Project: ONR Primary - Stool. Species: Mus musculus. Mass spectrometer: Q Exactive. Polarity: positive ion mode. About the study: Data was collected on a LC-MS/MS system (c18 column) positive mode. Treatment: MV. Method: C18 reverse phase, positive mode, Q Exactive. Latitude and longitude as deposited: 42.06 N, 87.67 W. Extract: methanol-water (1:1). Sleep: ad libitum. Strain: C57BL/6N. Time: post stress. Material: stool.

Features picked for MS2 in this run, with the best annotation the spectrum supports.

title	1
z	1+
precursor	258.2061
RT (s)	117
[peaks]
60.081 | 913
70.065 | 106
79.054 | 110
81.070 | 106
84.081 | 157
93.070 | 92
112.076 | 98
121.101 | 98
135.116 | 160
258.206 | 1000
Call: The ion is C14H28NO3+. Confidence 0.99.

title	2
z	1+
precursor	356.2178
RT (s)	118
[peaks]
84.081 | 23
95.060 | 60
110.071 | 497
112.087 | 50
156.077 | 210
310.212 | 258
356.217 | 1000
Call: Fragments: 310.212 C16H28N3O3+, 110.071 C5H8N3+. C17H30N3O5+; most likely C17H29N3O5 as [M+H]+. No structure assigned. Class: Carboxylic acids and derivatives. Confidence 0.86.

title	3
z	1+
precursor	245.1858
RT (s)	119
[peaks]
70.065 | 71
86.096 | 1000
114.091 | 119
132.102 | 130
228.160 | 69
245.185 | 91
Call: Assigned ions: 132.102 C6H14NO2+, 114.091 C6H12NO+, 86.096 C5H12N+, 70.065 C4H8N+. C12H25N2O3+; most likely C12H24N2O3 as [M+H]+. No structure assigned. Class: Carboxylic acids and derivatives. Confidence 0.96.
Candidates for C12H24N2O3 [M+H]+, with the chance of each: 2-(6-aminohexanoylamino)-3-methylpentanoic acid, CCC(C)C(NC(=O)CCCCCN)C(=O)O 15%; 2-(6-aminohexanoylamino)-4-methylpentanoic acid, CC(C)CC(NC(=O)CCCCCN)C(=O)O 11%; Leucylleucine, CC(C)CC(N)C(=O)NC(CC(C)C)C(=O)O 3%; not listed 71%

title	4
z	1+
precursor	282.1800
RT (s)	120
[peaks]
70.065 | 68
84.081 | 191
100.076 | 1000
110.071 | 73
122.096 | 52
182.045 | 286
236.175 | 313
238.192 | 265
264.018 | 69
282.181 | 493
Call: Main product ions: 238.192 C13H24N3O+, 236.175 C13H22N3O+, 110.071 C5H8N3+, 100.076 C5H10NO+, 84.081 C5H10N+, 70.065 C4H8N+. The ion is C14H24N3O3+. Confidence 0.98.

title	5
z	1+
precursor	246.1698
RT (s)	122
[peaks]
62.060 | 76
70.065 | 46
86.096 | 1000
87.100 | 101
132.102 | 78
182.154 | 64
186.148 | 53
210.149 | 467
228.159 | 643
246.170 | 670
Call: Assigned ions: 228.159 C12H22NO3+, 210.149 C12H20NO2+, 86.096 C5H12N+. The ion is C12H24NO4+. Confidence 1.00.

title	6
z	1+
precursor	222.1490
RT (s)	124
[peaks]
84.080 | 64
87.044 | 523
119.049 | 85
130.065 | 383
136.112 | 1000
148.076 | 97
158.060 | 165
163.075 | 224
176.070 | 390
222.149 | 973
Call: Fragments: 163.075 C10H11O2+, 136.112 C9H14N+, 87.044 C4H7O2+. The ion is C13H20NO2+. Confidence 0.94.

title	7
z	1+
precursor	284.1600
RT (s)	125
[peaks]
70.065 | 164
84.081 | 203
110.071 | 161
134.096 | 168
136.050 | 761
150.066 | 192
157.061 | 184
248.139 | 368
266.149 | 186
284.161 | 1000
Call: Main product ions: 248.139 C13H18N3O2+, 136.050 C6H6N3O+, 84.081 C5H10N+. The ion is C13H22N3O4+. Confidence 0.91.

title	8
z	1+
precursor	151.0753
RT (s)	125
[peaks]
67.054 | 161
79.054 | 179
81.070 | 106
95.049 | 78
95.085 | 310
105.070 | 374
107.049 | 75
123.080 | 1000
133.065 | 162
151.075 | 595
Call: The ion is C9H11O2+. Confidence 1.00.
Candidates for C9H12O3 [M+H-H2O]+, with the chance of each: 4-(cyclopenten-1-yl)-4-oxobutanoic acid, O=C(O)CCC(=O)C1=CCCC1 12%; 3-(4-oxocyclohex-2-en-1-yl)propanoic acid, O=C(O)CCC1C=CC(=O)CC1 8%; not listed 80%

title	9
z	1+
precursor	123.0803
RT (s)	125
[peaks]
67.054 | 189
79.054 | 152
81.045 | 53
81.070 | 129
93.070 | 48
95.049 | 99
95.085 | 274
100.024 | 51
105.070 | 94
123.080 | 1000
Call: The ion is C8H11O+. Confidence 1.00.

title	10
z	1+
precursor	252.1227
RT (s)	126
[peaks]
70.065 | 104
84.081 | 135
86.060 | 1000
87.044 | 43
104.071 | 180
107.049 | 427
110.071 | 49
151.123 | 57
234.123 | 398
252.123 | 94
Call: C13H18NO4+; most likely C13H17NO4 as [M+H]+. No structure assigned. Class: Carboxylic acids and derivatives. Confidence 0.93.
Candidates for C13H17NO4 [M+H]+, with the chance of each: O=C(O)CCCNC(=O)CCc1ccc(O)cc1 (in silico) 21%; not listed 79%

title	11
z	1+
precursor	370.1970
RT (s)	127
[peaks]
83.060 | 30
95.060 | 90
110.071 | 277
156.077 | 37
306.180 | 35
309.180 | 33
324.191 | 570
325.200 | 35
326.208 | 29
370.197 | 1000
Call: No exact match. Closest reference: a known compound, O=C(O)C(Cc1cnc[nH]1)NC1CCCC1 ([M+H]+ 224.1394), shifted by +146.0579 (+C6H10O4). That gives C17H27N3O6 ([M+H]+). The formula is firmer than the structure.

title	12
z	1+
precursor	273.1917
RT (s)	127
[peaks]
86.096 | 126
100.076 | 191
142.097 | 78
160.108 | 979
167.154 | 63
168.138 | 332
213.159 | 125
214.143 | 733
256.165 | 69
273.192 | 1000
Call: C12H25N4O3+; most likely C12H24N4O3 as [M+H]+. No structure assigned. Class: Carboxylic acids and derivatives. Confidence 0.98.
Candidates for C12H24N4O3 [M+H]+, with the chance of each: CCC(C)C(NC(=O)CCCCNC(=N)N)C(=O)O (in silico) 18%; CC(C)CC(NC(=O)CCCCNC(=N)N)C(=O)O (in silico) 4%; not listed 78%

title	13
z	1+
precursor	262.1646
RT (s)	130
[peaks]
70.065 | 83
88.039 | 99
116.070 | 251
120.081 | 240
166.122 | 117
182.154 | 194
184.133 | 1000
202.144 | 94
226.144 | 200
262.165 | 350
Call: Assigned ions: 184.133 C10H18NO2+, 116.070 C5H10NO2+. The ion is C12H24NO5+. Confidence 1.00.

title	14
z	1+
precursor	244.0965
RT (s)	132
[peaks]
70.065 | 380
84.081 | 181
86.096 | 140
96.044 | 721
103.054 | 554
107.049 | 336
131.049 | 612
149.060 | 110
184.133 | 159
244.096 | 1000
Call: The ion is C14H14NO3+. Confidence 0.94.
Candidates for C14H14NO3 [M]+, with the chance of each: 2-(3-hydroxypyridin-1-ium-1-yl)-3-phenylpropanoate, O=C(O)C(Cc1ccccc1)[n+]1cccc(O)c1 30%; not listed 70%

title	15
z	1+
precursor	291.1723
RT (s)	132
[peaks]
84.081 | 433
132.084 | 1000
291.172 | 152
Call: Fragment formulas: 132.084 C6H14NS+, 84.081 C5H10N+. C13H27N2O3S+; most likely C13H26N2O3S as [M+H]+. No structure assigned. Class: Carboxylic acids and derivatives. Confidence 1.00.

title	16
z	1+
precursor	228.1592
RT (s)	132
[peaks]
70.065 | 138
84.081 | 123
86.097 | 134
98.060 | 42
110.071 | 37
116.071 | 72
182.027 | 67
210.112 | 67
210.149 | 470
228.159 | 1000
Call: The ion is C12H22NO3+. Confidence 0.99.

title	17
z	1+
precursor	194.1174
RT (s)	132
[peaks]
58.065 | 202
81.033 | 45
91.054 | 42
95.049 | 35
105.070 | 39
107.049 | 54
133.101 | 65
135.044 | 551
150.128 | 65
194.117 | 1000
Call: Main product ions: 135.044 C8H7O2+, 58.065 C3H8N+. The ion is C11H16NO2+. Confidence 1.00.
Candidates for C11H16NO2 [M]+, with the chance of each: (4-carboxyphenyl)methyl-trimethylazanium, C[N+](C)(C)Cc1ccc(C(=O)O)cc1 27%; not listed 73%

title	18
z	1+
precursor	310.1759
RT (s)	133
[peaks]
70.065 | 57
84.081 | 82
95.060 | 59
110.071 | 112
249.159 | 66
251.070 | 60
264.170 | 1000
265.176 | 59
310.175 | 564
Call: C15H24N3O4+; most likely C15H23N3O4 as [M+H]+. No structure assigned. Confidence 0.74.
Candidates for C15H23N3O4 [M+H]+, with the chance of each: CC(=O)CCCCCCC(=O)NC(Cc1cnc[nH]1)C(=O)O (in silico) 7%; CCCCCCCC(=O)C(=O)NC(Cc1cnc[nH]1)C(=O)O (in silico) 5%; O=CCCCCCCCC(=O)NC(Cc1cnc[nH]1)C(=O)O (in silico) 5%; not listed 83%

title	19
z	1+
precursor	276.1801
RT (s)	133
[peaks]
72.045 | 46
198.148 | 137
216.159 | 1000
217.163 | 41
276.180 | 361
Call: Peaks explained: 216.159 C11H22NO3+, 198.148 C11H20NO2+. C13H26NO5+; most likely C13H25NO5 as [M+H]+. No structure assigned. Confidence 0.96.

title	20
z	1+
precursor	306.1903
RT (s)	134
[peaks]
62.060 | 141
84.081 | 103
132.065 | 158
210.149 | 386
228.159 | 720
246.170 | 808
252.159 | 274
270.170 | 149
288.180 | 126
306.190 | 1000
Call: Peaks explained: 252.159 C14H22NO3+, 246.170 C12H24NO4+, 228.159 C12H22NO3+, 210.149 C12H20NO2+. C14H28NO6+; most likely C14H27NO6 as [M+H]+. No structure assigned. Confidence 0.99.

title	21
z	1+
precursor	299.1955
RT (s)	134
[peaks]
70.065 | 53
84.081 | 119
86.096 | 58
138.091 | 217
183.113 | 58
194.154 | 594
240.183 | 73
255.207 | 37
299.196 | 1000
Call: Tentative composition C15H27N2O4+. Confidence 0.89.

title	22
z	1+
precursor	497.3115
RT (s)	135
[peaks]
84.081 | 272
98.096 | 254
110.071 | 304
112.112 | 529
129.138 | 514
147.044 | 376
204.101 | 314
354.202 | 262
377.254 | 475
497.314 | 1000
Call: C28H41N4O4+; most likely C28H40N4O4 as [M+H]+. No structure assigned. Confidence 0.91.
Candidates for C28H40N4O4 [M+H]+, with the chance of each: O=C1CC(c2ccc(O)cc2)NCCCNCCCCN(C(=O)CCc2ccc(O)cc2)CCCN1 (in silico) 20%; not listed 80%

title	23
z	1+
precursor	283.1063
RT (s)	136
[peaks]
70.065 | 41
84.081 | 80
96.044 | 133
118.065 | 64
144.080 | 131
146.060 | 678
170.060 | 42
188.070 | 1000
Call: Fragment formulas: 188.070 C11H10NO2+, 146.060 C9H8NO+. The ion is C16H15N2O3+. Confidence 0.94.
Candidates for C16H15N2O3 [M]+, with the chance of each: O=C(O)C(Cc1c[nH]c2ccccc12)[n+]1cccc(O)c1 (in silico) 23%; not listed 77%

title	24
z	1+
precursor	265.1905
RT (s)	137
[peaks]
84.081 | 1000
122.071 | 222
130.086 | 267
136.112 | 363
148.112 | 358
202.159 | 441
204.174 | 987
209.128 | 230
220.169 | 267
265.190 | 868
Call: Tentative composition C15H25N2O2+. Class: Carboxylic acids and derivatives. Confidence 0.79.

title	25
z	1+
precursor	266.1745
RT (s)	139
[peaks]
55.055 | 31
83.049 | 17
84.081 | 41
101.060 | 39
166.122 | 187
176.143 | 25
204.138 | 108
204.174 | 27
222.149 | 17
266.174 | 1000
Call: The ion is C15H24NO3+. Confidence 0.99.

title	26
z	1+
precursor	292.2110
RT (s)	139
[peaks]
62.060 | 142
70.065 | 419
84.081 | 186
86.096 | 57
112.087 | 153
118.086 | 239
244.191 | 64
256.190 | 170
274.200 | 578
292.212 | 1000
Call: Peaks explained: 274.200 C14H28NO4+, 70.065 C4H8N+. C14H30NO5+; most likely C14H29NO5 as [M+H]+. No structure assigned. Confidence 0.89.

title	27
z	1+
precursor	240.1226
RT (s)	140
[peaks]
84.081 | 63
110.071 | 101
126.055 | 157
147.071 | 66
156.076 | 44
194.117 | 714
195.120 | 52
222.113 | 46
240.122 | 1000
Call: Fragments: 194.117 C11H16NO2+, 126.055 C6H8NO2+, 84.081 C5H10N+. C12H18NO4+; most likely C12H17NO4 as [M+H]+. No structure assigned. Class: Carboxylic acids and derivatives. Confidence 0.95.

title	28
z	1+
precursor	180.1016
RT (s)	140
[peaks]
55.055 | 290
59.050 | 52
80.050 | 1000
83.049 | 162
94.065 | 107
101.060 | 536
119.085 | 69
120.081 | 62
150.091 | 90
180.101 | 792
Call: The ion is C10H14NO2+. Confidence 1.00.
Candidates for C10H14NO2 [M]+, with the chance of each: carboxybutylpyridinium, O=C(O)CCCC[n+]1ccccc1 29%; not listed 71%

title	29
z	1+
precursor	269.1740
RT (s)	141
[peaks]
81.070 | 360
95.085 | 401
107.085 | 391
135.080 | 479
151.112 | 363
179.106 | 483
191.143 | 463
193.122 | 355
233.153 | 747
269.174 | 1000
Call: C15H25O4+; most likely C15H24O4 as [M+H]+. No structure assigned. Confidence 0.89.
Candidates for C15H24O4 [M+H]+, with the chance of each: Deoxydihydro-artemisinin, CC1CCC2C(C)C(O)OC3OC4(C)CCC1C32O4 8%; CC1CCC2C(C)COC3OC4(C)CCC1C32OO4 3%; not listed 89%

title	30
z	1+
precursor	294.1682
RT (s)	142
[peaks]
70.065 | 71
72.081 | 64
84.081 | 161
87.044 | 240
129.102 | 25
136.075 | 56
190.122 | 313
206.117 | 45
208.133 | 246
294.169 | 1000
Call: The ion is C16H24NO4+. Confidence 0.98.
